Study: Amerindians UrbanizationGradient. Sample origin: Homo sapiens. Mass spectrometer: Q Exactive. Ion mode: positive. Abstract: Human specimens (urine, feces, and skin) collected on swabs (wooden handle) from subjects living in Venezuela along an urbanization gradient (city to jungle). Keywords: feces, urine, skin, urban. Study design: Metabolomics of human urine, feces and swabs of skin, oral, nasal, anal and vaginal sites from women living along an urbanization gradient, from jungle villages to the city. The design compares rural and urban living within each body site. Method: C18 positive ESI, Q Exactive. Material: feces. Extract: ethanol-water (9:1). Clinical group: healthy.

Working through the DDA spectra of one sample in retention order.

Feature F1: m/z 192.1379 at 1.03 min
strong (>30%): 192.1383 [precursor]
medium (5-30%): 84.0809 [C5H10N+ loss of C7H8O] 104.0529 133.0648 [C9H9O+ loss of C3H9N] 144.0656 148.0758 [C9H10NO+ loss of C3H8] 148.1119 [C10H14N+ loss of C2H4O]
weak (<5%): 56.0500 [C3H6N+ loss of C9H12O] 56.9653 81.0700 [C6H9+ loss of C6H9NO] 93.0699 [C7H9+ loss of C5H9NO] 95.0492 [C6H7O+ loss of C6H11N] 95.0854 [C7H11+ loss of C5H7NO] 98.0602 [C5H8NO+ loss of C7H10] 105.0698 [C8H9+ loss of C4H9NO] 109.0649 [C7H9O+ loss of C5H9N] 118.0464 120.0808 [C8H10N+ loss of C4H8O] 122.0965 [C8H12N+ loss of C4H6O] 131.0856 [C10H11+ loss of C2H7NO] 133.0316 133.1012 [C10H13+ loss of C2H5NO] 137.0600 142.1227 [C8H16NO+ loss of C4H2] 146.0603 147.0677 150.0583 174.0673
Assignment: The ion is C12H18NO+. (p = 0.97)

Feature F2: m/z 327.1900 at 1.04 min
strong (>30%): 327.1925 [precursor]
medium (5-30%): 70.0655 [C4H8N+] 72.0814 [C4H10N+] 84.0809 [C5H10N+] 86.0965 [C5H12N+] 101.0599 [C5H9O2+] 114.0915 [C6H12NO+] 116.0705 [C5H10NO2+] 127.0387 [C6H7O3+] 156.1023 [C8H14NO2+ loss of C8H13NO3] 182.1164 [C10H16NO2+ loss of C6H11NO3] 209.1288 [C11H17N2O2+ loss of C5H10O3] 210.1112 [C11H16NO3+ loss of C5H11NO2] 309.1450 309.1806 [C16H25N2O4+ loss of H2O]
weak (<5%): 55.0548 [C4H7+] 83.0493 [C5H7O+] 100.0757 [C5H10NO+] 109.0761 [C6H9N2+] 118.0862 [C5H12NO2+] 128.0707 [C6H10NO2+ loss of C10H17NO3] 157.0612 [C6H9N2O3+ loss of C10H18O2] 164.1075 [C10H14NO+ loss of C6H13NO4] 192.1021 [C11H14NO2+ loss of C5H13NO3] 194.0927 [C11H14O3+•] 213.1237 [C10H17N2O3+ loss of C6H10O2] 227.1388 [C11H19N2O3+ loss of C5H8O2] 281.1877 [C15H25N2O3+ loss of CH2O2]
Assignment: Ion C16H27N2O5+; neutral C16H26N2O5, RDBE 5; structure open.

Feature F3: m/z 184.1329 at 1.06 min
strong (>30%): 125.0597 [C7H9O2+ loss of C3H9N] 166.1227 [C10H16NO+ loss of H2O] 184.1329 [precursor]
medium (5-30%): 79.0545 [C6H7+ loss of C4H11NO2] 81.0700 [C6H9+ loss of C4H9NO2] 84.9599 85.0649 [C5H9O+ loss of C5H9NO] 93.0700 [C7H9+ loss of C3H9NO2] 95.0492 [C6H7O+ loss of C4H11NO] 95.0855 [C7H11+ loss of C3H7NO2] 97.0648 [C6H9O+ loss of C4H9NO] 107.0855 [C8H11+ loss of C2H7NO2] 109.0648 [C7H9O+ loss of C3H9NO] 111.0804 [C7H11O+ loss of C3H7NO] 121.0647 [C8H9O+ loss of C2H9NO] 121.1011 123.0804 [C8H11O+ loss of C2H7NO] 125.0958 137.0962 [C9H13O+ loss of CH5NO] 138.0548 138.0913 [C8H12NO+ loss of C2H6O] 139.0755 [C8H11O2+ loss of C2H7N] 149.0599 149.0963 [C10H13O+ loss of H2O + NH3] 165.0908 166.0859 167.0699 167.1065 [C10H15O2+ loss of NH3]
Assignment: The ion is C10H18NO2+. May be an in-source fragment. (p = 1.00)

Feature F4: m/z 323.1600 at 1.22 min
strong (>30%): 72.0810 [C4H10N+] 84.0809 [C5H10N+] 120.0809 [C8H10N+] 144.0809 [C10H10N+ loss of C6H13NO5] 323.1608 [precursor]
medium (5-30%): 55.0547 [C4H7+] 70.0655 [C4H8N+] 81.0337 [C5H5O+] 84.0445 [C4H6NO+] 86.0966 [C5H12N+] 95.0854 [C7H11+] 101.0597 [C5H9O2+] 111.0441 [C6H7O2+] 116.0708 [C5H10NO2+] 121.0842 130.0866 [C6H12NO2+ loss of C10H11NO3] 136.0760 [C8H10NO+ loss of C8H13NO4] 164.0708 [C9H10NO2+ loss of C7H13NO3] 166.0863 [C9H12NO2+ loss of C7H11NO3] 170.1177 [C9H16NO2+ loss of C7H7NO3] 207.1128 [C11H15N2O2+ loss of C5H8O3] 219.1499 [C13H19N2O+ loss of C3H4O4] 221.0762 247.1443 [C14H19N2O2+ loss of C2H4O3] 276.1231 [C15H18NO4+ loss of CH5NO] 287.1384 [C16H19N2O3+ loss of 2 H2O] 305.1096 305.1495 [C16H21N2O4+ loss of H2O]
Assignment: Best ion formula, uncertain: C16H23N2O5+. (p = 0.88)

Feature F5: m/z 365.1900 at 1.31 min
strong (>30%): 86.0602 [C4H8NO+] 86.0966 [C5H12N+] 128.1071 [C7H14NO+] 132.1019 [C6H14NO2+] 203.1393 [C9H19N2O3+ loss of C6H10O5] 245.1498 [C11H21N2O4+ loss of C4H8O4]
medium (5-30%): 56.0501 [C3H6N+] 58.0657 [C3H8N+] 70.0656 [C4H8N+] 72.0813 [C4H10N+] 84.0810 [C5H10N+] 85.0285 [C4H5O2+] 114.0551 [C5H8NO2+] 114.0660 116.0706 [C5H10NO2+] 120.0811 [C8H10N+] 122.0601 [C7H8NO+] 127.0391 [C6H7O3+] 136.0618 136.0760 [C8H10NO+] 142.0499 [C6H8NO3+] 157.1337 [C8H17N2O+] 167.0709 [C9H11O3+ loss of C6H18N2O5] 174.1129 [C8H16NO3+ loss of C7H13NO5] 181.1335 [C10H17N2O+ loss of C5H12O7] 199.1447 [C10H19N2O2+ loss of C5H10O6] 210.1120 281.1493 [C14H21N2O4+ loss of CH8O4]
Assignment: C15H29N2O8+; most likely C15H28N2O8 as [M+H]+. No structure assigned. Likely class: Carboxylic acids and derivatives. (p = 0.93)

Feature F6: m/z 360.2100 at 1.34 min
strong (>30%): 86.0966 [C5H12N+] 199.1805 [C11H23N2O+ loss of C5H7NO5]
medium (5-30%): 70.0655 [C4H8N+] 72.0811 [C4H10N+] 84.0809 [C5H10N+] 102.0916 [C5H12NO+] 116.0706 [C5H10NO2+] 129.1021 [C6H13N2O+] 144.0809 [C10H10N+] 181.0498 [C9H9O4+ loss of C7H21N3O2] 200.1281 [C10H18NO3+ loss of C6H12N2O3] 218.1391 [C10H20NO4+ loss of C6H10N2O2] 227.1754 [C12H23N2O2+ loss of C4H7NO4] 247.1290 [C10H19N2O5+ loss of C6H11NO]
weak (<5%): 69.0702 81.0336 84.0446 87.1000 100.0758 101.0598 [C5H9O2+] 118.0863 126.0552 128.0707 [C6H10NO2+] 130.0863 [C6H12NO2+] 161.1076 [C10H13N2+ loss of C6H17NO6] 181.0969 216.1235 243.0801
Assignment: C16H30N3O6+; most likely C16H29N3O6 as [M+H]+. No structure assigned. (p = 0.93)

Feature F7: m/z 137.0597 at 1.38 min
strong (>30%): 81.0701 [C6H9+ loss of C2O2] 109.0649 [C7H9O+ loss of CO] 137.0598 [precursor]
medium (5-30%): 67.0546 [C5H7+ loss of C3H2O2] 79.0545 [C6H7+ loss of C2H2O2] 91.0543 [C7H7+ loss of CH2O2] 93.0699 [C7H9+ loss of CO2] 95.0492 [C6H7O+ loss of C2H2O] 95.0855 119.0492 [C8H7O+ loss of H2O]
weak (<5%): 55.0184 [C3H3O+ loss of C5H6O] 56.9653 68.9975 [C3HO2+ loss of C5H8] 81.0337 [C5H5O+ loss of C3H4O] 82.0734 109.1013 110.0600 110.0682 120.0446 122.0362 127.0755
Assignment: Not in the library, but it fragments like 4-Methylcatechol (Cc1ccc(O)c(O)c1) offset by +12.0000 = +C. (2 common, 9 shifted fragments) That gives C8H8O2 ([M+H]+). The link is tentative.

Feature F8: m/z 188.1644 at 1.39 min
strong (>30%): 101.0598 [C5H9O2+ loss of C5H13N] 188.1646 [precursor]
medium (5-30%): 55.0548 [C4H7+ loss of C6H15NO2] 71.0858 [C5H11+ loss of C5H11NO2] 83.0493 [C5H7O+ loss of C5H15NO] 88.1122 [C5H14N+ loss of C5H8O2] 100.0757 [C5H10NO+ loss of C5H12O] 123.0804 170.0602 170.1540 [C10H20NO+ loss of H2O]
weak (<5%): 59.0496 [C3H7O+ loss of C7H15NO] 79.0546 [C6H7+ loss of C4H15NO2] 81.0701 [C6H9+ loss of C4H13NO2] 86.0966 [C5H12N+ loss of C5H10O2] 93.0700 [C7H9+ loss of C3H13NO2] 95.0856 [C7H11+ loss of C3H11NO2] 99.0805 [C6H11O+ loss of C4H11NO] 105.0700 107.0855 124.0838 125.0961 126.1278 [C8H16N+ loss of C2H6O2] 127.0752 129.0911 [C7H13O2+ loss of C3H9N] 141.0910 142.1590 151.0754 169.0858
Assignment: C10H22NO2+; most likely C10H21NO2 as [M+H]+. No structure assigned. (p = 0.99)

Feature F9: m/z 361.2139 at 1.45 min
strong (>30%): 144.0809 [C10H10N+]
medium (5-30%): 86.0966 [C5H12N+] 161.1075 [C10H13N2+] 181.0497 [C9H9O4+ loss of C11H20N2] 199.1805 [C11H23N2O+ loss of C9H6O3] 218.1391 [C10H20NO4+ loss of C10H9N]
weak (<5%): 70.0655 72.0812 84.0810 102.0915 116.0707 145.0845 181.0974 [C9H13N2O2+ loss of C11H16O2] 200.1280
Assignment: C20H29N2O4+; most likely C20H28N2O4 as [M+H]+. No structure assigned. (p = 0.93).
Possible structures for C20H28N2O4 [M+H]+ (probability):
- O=C(CCCCCCCC(O)C(=O)O)NCCc1c[nH]c2ccccc12 (in silico), p=14%
- O=C(O)CCCCCCC(O)CC(=O)NCCc1c[nH]c2ccccc12 (in silico), p=5%
- not listed, p=81%

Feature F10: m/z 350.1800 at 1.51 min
strong (>30%): 70.0654 [C4H8N+] 114.0663 218.0660 [C8H12NO6+ loss of C7H16O2] 266.1385 [C14H20NO4+ loss of CH8O4] 314.1594 [C15H24NO6+ loss of 2 H2O]
medium (5-30%): 71.0857 [C5H11+] 72.0811 [C4H10N+] 81.0337 [C5H5O+] 84.0810 [C5H10N+] 85.0286 [C4H5O2+] 86.0966 [C5H12N+] 99.0441 [C5H7O2+] 99.0804 [C6H11O+] 116.0706 120.0808 [C8H10N+] 122.0605 [C7H8NO+] 127.0391 [C6H7O3+] 140.0341 [C6H6NO3+] 142.1226 [C8H16NO+] 154.0500 [C7H8NO3+ loss of C8H20O5] 157.0972 170.0810 [C8H12NO3+ loss of C7H16O5] 172.0606 [C7H10NO4+ loss of C8H18O4] 200.0552 214.1434 [C11H20NO3+ loss of C4H8O5] 296.1488 [C15H22NO5+ loss of 3 H2O] 332.1144 332.1705 [C15H26NO7+ loss of H2O]
Assignment: C15H28NO8+; most likely C15H27NO8 as [M+H]+. No structure assigned. (p = 0.95)

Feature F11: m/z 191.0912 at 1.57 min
strong (>30%): 87.0441 [C4H7O2+ loss of C4H8O3]
medium (5-30%): 69.0338 [C4H5O+ loss of C4H10O4] 105.0547 [C4H9O3+ loss of C4H6O2]
Assignment: C8H15O5+; most likely C8H14O5 as [M+H]+. No structure assigned. (p = 0.96).
Possible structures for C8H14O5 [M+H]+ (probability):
- CC(O)CC(=O)OC(C)CC(=O)O, p=26%
- not listed, p=74%

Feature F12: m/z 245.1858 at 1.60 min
strong (>30%): 86.0965 [C5H12N+ loss of C7H13NO3]
medium (5-30%): 69.0702 84.0809 [C5H10N+ loss of C7H15NO3] 86.0238 129.1022 [C6H13N2O+ loss of C6H12O2] 132.0291 245.1862 [precursor]
weak (<5%): 71.0858 87.0998 99.0805 102.0551 130.0863 132.1019 [C6H14NO2+ loss of C6H11NO] 147.1127 229.1096
Assignment: Formula C12H24N2O3, ion [M+H]+. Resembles Leucylleucine (CC(C)CC(N)C(=O)NC(CC(C)C)C(=O)O) but not peak for peak; possibly an isomer. Ambiguous: H-Leu-Ile-OH (CCC(C)C(NC(=O)C(N)CC(C)C)C(=O)O) fits too. Belongs to Organic acids and derivatives > Carboxylic acids and derivatives.

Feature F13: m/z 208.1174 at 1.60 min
strong (>30%): 87.0441 [C4H7O2+ loss of C4H11NO3] 105.0546 [C4H9O3+ loss of C4H9NO2]
medium (5-30%): 69.0338 [C4H5O+ loss of C4H13NO4] 162.0549 190.1225
weak (<5%): 84.9598 123.0804 149.0961 155.0703 173.0810
Assignment: C8H18NO5+; most likely C8H14O5 as [M+NH4]+. No structure assigned. (p = 0.97).
Possible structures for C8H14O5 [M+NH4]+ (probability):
- CC(O)CC(=O)OC(C)CC(=O)O, p=18%
- 4-hydroxybutanoyl 3-hydroxybutanoate, CC(O)CC(=O)OC(=O)CCCO, p=3%
- not listed, p=79%

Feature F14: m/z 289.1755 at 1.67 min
strong (>30%): 86.0965 [C5H12N+] 128.1070 [C7H14NO+ loss of C6H11NO4] 134.0811 [C5H12NO3+ loss of C8H13NO2]
medium (5-30%): 72.0811 [C4H10N+] 98.0600 [C5H8NO+ loss of C8H17NO4] 99.0440 [C5H7O2+ loss of C8H18N2O3] 116.0706 [C5H10NO2+ loss of C8H15NO3] 126.0549 [C6H8NO2+ loss of C7H17NO3] 129.1022 [C6H13N2O+ loss of C7H12O4] 143.1179 [C7H15N2O+ loss of C6H10O4] 156.1020 [C8H14NO2+ loss of C5H11NO3] 253.1546 [C13H21N2O3+ loss of 2 H2O] 271.1650 [C13H23N2O4+ loss of H2O]
weak (<5%): 70.0654 71.0494 75.0555 117.0546 144.0656 171.1129 232.1539 243.1488 272.0914
Assignment: C13H25N2O5+; most likely C13H24N2O5 as [M+H]+. No structure assigned. Likely class: Carboxylic acids and derivatives. (p = 0.99)

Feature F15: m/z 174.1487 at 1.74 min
strong (>30%): 156.1021 156.1383 [C9H18NO+ loss of H2O] 174.1489 [precursor]
medium (5-30%): 69.0338 [C4H5O+ loss of C5H15NO] 69.0702 [C5H9+ loss of C4H11NO2] 72.0811 [C4H10N+ loss of C5H10O2] 81.0700 [C6H9+ loss of C3H11NO2] 87.0441 [C4H7O2+ loss of C5H13N] 93.0699 [C7H9+ loss of C2H11NO2] 95.0855 [C7H11+ loss of C2H9NO2] 97.0648 [C6H9O+ loss of C3H11NO] 97.1012 [C7H13+ loss of C2H7NO2] 121.1011 138.0913 139.1117 [C9H15O+ loss of H2O + NH3]
weak (<5%): 55.0547 [C4H7+ loss of C5H13NO2] 57.0704 70.0372 74.0603 79.0544 90.0550 [C3H8NO2+ loss of C6H12] 110.0601 126.0914 128.1068 130.1226 139.0752 157.1056 157.1418
Assignment: The ion is C9H20NO2+. (p = 1.00).
Possible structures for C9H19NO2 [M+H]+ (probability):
- 9-aminononanoic acid, NCCCCCCCCC(=O)O, p=20%
- not listed, p=80%

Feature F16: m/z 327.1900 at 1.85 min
strong (>30%): 327.1912 [precursor]
medium (5-30%): 70.0655 [C4H8N+] 72.0811 [C4H10N+] 84.0810 [C5H10N+] 86.0966 [C5H12N+] 101.0599 [C5H9O2+] 116.0707 [C5H10NO2+] 150.0913 [C9H12NO+ loss of C7H15NO4] 164.1072 [C10H14NO+ loss of C6H13NO4] 184.0428 184.1334 [C10H18NO2+ loss of C6H9NO3] 192.1018 [C11H14NO2+ loss of C5H13NO3] 210.1126 [C11H16NO3+ loss of C5H11NO2] 281.1861 [C15H25N2O3+ loss of CH2O2] 309.1807 [C16H25N2O4+ loss of H2O]
weak (<5%): 83.0493 [C5H7O+] 95.0492 [C6H7O+] 100.0758 [C5H10NO+] 110.0603 [C6H8NO+] 132.0764 156.1025 [C8H14NO2+ loss of C8H13NO3] 182.1175 [C10H16NO2+ loss of C6H11NO3] 183.1492 [C10H19N2O+ loss of C6H8O4] 185.1650 [C10H21N2O+ loss of C6H6O4] 215.1393 [C10H19N2O3+ loss of C6H8O2] 229.1550 [C11H21N2O3+ loss of C5H6O2] 252.1708 [C15H24O3+•] 262.1805
Assignment: The ion is C16H27N2O5+. Likely class: Carboxylic acids and derivatives. (p = 0.97)

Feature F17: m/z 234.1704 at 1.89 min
strong (>30%): 184.1333 [C10H18NO2+ loss of CH6O2] 216.1597 [C11H22NO3+ loss of H2O]
medium (5-30%): 70.0655 [C4H8N+ loss of C7H16O4] 81.0701 [C6H9+ loss of C5H15NO4] 84.0446 [C4H6NO+ loss of C7H18O3] 85.0650 [C5H9O+ loss of C6H15NO3] 93.0700 [C7H9+ loss of C4H15NO4] 107.0856 [C8H11+ loss of C3H13NO4] 111.0805 [C7H11O+ loss of C4H13NO3] 121.1012 134.0965 [C9H12N+ loss of C2H12O4] 138.1278 [C9H16N+ loss of C2H8O4] 139.0754 [C8H11O2+ loss of C3H13NO2] 148.1120 [C10H14N+ loss of CH10O4] 149.0964 [C10H13O+ loss of CH11NO3] 158.9967 166.1228 [C10H16NO+ loss of CH8O3] 198.1488 [C11H20NO2+ loss of 2 H2O] 202.1438 [C10H20NO3+ loss of CH4O] 216.1166
weak (<5%): 67.0546 79.0545 82.0654 [C5H8N+ loss of C6H16O4] 98.9753 157.0862 177.0072 213.0782 217.1629
Assignment: C11H24NO4+; most likely C11H23NO4 as [M+H]+. No structure assigned. (p = 0.90)

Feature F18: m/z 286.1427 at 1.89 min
strong (>30%): 186.0915 [C12H12NO+ loss of C5H8O2] 286.1435 [precursor]
medium (5-30%): 55.0548 [C4H7+] 83.0494 [C5H7O+] 86.0966 [C5H12N+] 101.0598 [C5H9O2+ loss of C12H11NO] 116.0707 [C5H10NO2+ loss of C12H10O] 156.0809 [C11H10N+ loss of C6H10O3]
weak (<5%): 59.0497 70.0655 [C4H8N+] 72.0811 [C4H10N+] 81.0702 [C6H9+] 84.0809 [C5H10N+] 85.0650 [C5H9O+] 86.0602 95.0491 [C6H7O+ loss of C11H13NO2] 97.0648 99.0441 [C5H7O2+ loss of C12H13NO] 105.0699 125.0597 [C7H9O2+ loss of C10H11NO] 128.0707 [C6H10NO2+ loss of C11H10O] 138.0916 [C8H12NO+ loss of C9H8O2] 142.1594 150.0909 [C9H12NO+ loss of C8H8O2] 168.1015 [C9H14NO2+ loss of C8H6O] 187.0951 209.1172 [C12H17O3+ loss of C5H3N] 240.1395 [C16H18NO+ loss of CH2O2]
Assignment: The ion is C17H20NO3+. (p = 0.99)

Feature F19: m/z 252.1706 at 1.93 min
strong (>30%): 252.1707 [precursor]
medium (5-30%): 101.0598 [C5H9O2+ loss of C8H13N3] 135.0917 [C8H11N2+ loss of C5H11NO2] 207.1494 [C12H19N2O+ loss of CH3NO] 235.1443 [C13H19N2O2+ loss of NH3]
weak (<5%): 55.0548 [C4H7+ loss of C9H15N3O2] 83.0493 [C5H7O+ loss of C8H15N3O] 94.0652 [C6H8N+ loss of C7H14N2O2] 100.0760 108.0808 [C7H10N+ loss of C6H12N2O2] 118.0651 [C8H8N+ loss of C5H14N2O2] 118.0863 [C5H12NO2+ loss of C8H10N2] 136.0759 136.0953 191.1547 209.1293 217.1342 [C13H17N2O+ loss of H2O + NH3] 236.1473
Assignment: Best ion formula, uncertain: C13H22N3O2+. (p = 0.55)

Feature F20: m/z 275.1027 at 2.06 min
strong (>30%): 112.0758 [C6H10NO+ loss of C8H5NO3] 114.0551 [C5H8NO2+ loss of C9H7NO2] 140.0706 [C7H10NO2+ loss of C7H5NO2] 159.0919 [C10H11N2+ loss of C4H4O4] 160.0606 [C6H10NO4+ loss of C8H5N] 184.0758 [C12H10NO+ loss of C2H5NO3] 202.0863 [C12H12NO2+ loss of C2H3NO2] 275.1026 [precursor]
medium (5-30%): 70.0655 [C4H8N+] 74.0240 [C2H4NO2+] 84.0810 [C5H10N+ loss of C9H5NO4] 86.0966 87.0442 [C4H7O2+ loss of C10H8N2O2] 101.0598 [C5H9O2+ loss of C9H6N2O2] 130.0654 [C9H8N+ loss of C5H7NO4] 130.0863 142.0499 [C6H8NO3+ loss of C8H7NO] 156.0812 [C11H10N+ loss of C3H5NO4] 168.0808 [C12H10N+ loss of C2H5NO4] 188.0707 [C11H10NO2+ loss of C3H5NO2] 215.0824 [C12H11N2O2+ loss of C2H4O2] 216.0892 223.1331 229.0977 [C13H13N2O2+ loss of CH2O2] 240.0656 [C14H10NO3+ loss of H2O + NH3] 257.0922 [C14H13N2O3+ loss of H2O] 257.1286 258.0749 [C14H12NO4+ loss of NH3]
Assignment: Best formula C14H14N2O4 as [M+H]+; not identified further.

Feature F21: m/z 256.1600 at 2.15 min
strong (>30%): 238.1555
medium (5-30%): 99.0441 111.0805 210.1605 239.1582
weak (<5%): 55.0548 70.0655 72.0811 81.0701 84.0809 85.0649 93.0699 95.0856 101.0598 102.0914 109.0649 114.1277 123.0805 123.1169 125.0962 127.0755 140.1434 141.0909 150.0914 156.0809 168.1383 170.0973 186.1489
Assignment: Unknown.

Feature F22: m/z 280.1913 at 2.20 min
strong (>30%): 280.1904 [precursor]
medium (5-30%): 85.0649 [C5H9O+ loss of C11H17NO2] 86.0966 [C5H12N+ loss of C11H14O3] 120.0808 [C8H10N+ loss of C8H16O3] 150.1279 [C10H16N+ loss of C6H10O3] 234.1851 [C15H24NO+ loss of CH2O2]
weak (<5%): 55.0548 [C4H7+] 67.0546 [C5H7+] 69.0702 [C5H9+] 70.0655 [C4H8N+] 71.0495 [C4H7O+] 81.0701 [C6H9+ loss of C10H17NO3] 84.0809 [C5H10N+ loss of C11H16O3] 95.0492 [C6H7O+ loss of C10H19NO2] 107.0493 [C7H7O+ loss of C9H19NO2] 107.0856 [C8H11+ loss of C8H15NO3] 109.0649 [C7H9O+ loss of C9H17NO2] 114.0662 123.0804 [C8H11O+ loss of C8H15NO2] 135.0805 [C9H11O+ loss of C7H15NO2] 166.0862 [C9H12NO2+ loss of C7H14O] 180.1014 [C10H14NO2+ loss of C6H12O] 211.0753 218.1539 [C14H20NO+ loss of C2H6O2] 225.0910 237.0913 262.1060 262.1449
Assignment: The ion is C16H26NO3+. (p = 1.00)
